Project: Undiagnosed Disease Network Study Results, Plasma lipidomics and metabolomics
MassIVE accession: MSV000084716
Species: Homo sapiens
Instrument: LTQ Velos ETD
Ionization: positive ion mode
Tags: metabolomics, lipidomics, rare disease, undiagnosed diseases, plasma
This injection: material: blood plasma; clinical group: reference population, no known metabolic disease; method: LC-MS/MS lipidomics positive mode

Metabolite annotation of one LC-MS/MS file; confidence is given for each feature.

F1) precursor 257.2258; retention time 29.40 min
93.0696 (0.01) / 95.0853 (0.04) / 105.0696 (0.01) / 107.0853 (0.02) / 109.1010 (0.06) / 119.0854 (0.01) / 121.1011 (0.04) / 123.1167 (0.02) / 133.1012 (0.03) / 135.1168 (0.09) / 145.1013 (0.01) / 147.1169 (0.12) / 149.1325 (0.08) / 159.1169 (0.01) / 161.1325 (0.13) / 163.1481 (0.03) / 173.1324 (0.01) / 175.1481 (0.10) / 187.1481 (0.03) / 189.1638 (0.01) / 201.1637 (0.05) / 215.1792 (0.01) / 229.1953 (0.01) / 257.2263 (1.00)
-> The ion is C19H29+. Likely class: Steroids and steroid derivatives. Estimated probability 1.00.
Assigned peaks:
- m/z 257.2263 C19H29+ precursor
- m/z 229.1953 C17H25+ (C2H4 lost)
- m/z 215.1792 C16H23+ (C3H6 lost)
- m/z 201.1637 C15H21+ (C4H8 lost)
- m/z 189.1638 C14H21+ (C5H8 lost)
- m/z 187.1481 C14H19+ (C5H10 lost)
- m/z 175.1481 C13H19+ (C6H10 lost)
- m/z 173.1324 C13H17+ (C6H12 lost)
- m/z 163.1481 C12H19+ (C7H10 lost)
- m/z 161.1325 C12H17+ (C7H12 lost)
- m/z 159.1169 C12H15+ (C7H14 lost)
- m/z 149.1325 C11H17+
- m/z 147.1169 C11H15+
- m/z 145.1013 C11H13+
- m/z 135.1168 C10H15+
- m/z 133.1012 C10H13+
- m/z 123.1167 C9H15+
- m/z 121.1011 C9H13+
- m/z 119.0854 C9H11+
- m/z 109.1010 C8H13+
- m/z 107.0853 C8H11+
- m/z 105.0696 C8H9+
- m/z 95.0853 C7H11+
- m/z 93.0696 C7H9+

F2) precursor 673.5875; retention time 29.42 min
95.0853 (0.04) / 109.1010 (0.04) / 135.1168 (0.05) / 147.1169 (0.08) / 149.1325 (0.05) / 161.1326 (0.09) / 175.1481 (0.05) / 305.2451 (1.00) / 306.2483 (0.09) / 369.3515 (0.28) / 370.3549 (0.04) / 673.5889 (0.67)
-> Ion C45H78NaO2+, likely [M+Na]+ of C45H78O2; structure open. Likely class: Steroids and steroid derivatives. Estimated probability 0.97.
Assigned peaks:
- m/z 673.5889 C45H78NaO2+ precursor
- m/z 369.3515 C27H45+
- m/z 305.2451 C18H34NaO2+
- m/z 175.1481 C13H19+
- m/z 161.1326 C12H17+
- m/z 149.1325 C11H17+
- m/z 147.1169 C11H15+
- m/z 135.1168 C10H15+
- m/z 109.1010 C8H13+
- m/z 95.0853 C7H11+

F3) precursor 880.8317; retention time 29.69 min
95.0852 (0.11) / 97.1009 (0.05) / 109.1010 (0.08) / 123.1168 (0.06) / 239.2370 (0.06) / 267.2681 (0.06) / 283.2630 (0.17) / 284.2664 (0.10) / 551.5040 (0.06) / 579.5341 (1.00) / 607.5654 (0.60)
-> Lipid: TG 52:0 (C55H106O6, [M+NH4]+).
Assigned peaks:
- m/z 607.5654 C39H75O4+
- m/z 579.5341 C37H71O4+
- m/z 551.5040 C35H67O4+
- m/z 283.2630 C18H35O2+
- m/z 267.2681 C18H35O+
- m/z 239.2370 C16H31O+
- m/z 123.1168 C9H15+
- m/z 109.1010 C8H13+
- m/z 97.1009 C7H13+
- m/z 95.0852 C7H11+

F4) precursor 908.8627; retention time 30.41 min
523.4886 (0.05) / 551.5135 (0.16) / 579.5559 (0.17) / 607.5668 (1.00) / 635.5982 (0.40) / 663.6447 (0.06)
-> triacylglycerol; TG 54:0; C57H110O6; [M+NH4]+.
Assigned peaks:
- m/z 635.5982 C41H79O4+
- m/z 607.5668 C39H75O4+

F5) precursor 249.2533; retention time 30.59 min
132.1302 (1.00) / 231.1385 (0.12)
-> No confident match or formula.

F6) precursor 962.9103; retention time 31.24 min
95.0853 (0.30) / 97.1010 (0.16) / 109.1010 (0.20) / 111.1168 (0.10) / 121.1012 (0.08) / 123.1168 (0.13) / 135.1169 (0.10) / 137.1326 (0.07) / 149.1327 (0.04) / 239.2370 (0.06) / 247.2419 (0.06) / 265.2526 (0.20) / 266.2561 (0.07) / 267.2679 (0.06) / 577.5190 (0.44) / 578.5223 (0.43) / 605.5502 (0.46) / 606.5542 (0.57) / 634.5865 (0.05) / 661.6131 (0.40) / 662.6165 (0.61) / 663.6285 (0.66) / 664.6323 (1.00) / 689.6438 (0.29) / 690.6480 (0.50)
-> Level 3: TG 58:1 | C61H116O6 | [M+NH4]+.
Assigned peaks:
- m/z 689.6438 C45H85O4+
- m/z 663.6285 C43H83O4+
- m/z 661.6131 C43H81O4+
- m/z 605.5502 C39H73O4+
- m/z 577.5190 C37H69O4+
- m/z 267.2679 C18H35O+
- m/z 265.2526 C18H33O+
- m/z 247.2419 C18H31+
- m/z 239.2370 C16H31O+
- m/z 149.1327 C11H17+
- m/z 137.1326 C10H17+
- m/z 135.1169 C10H15+
- m/z 123.1168 C9H15+
- m/z 121.1012 C9H13+
- m/z 111.1168 C8H15+
- m/z 109.1010 C8H13+
- m/z 97.1010 C7H13+
- m/z 95.0853 C7H11+
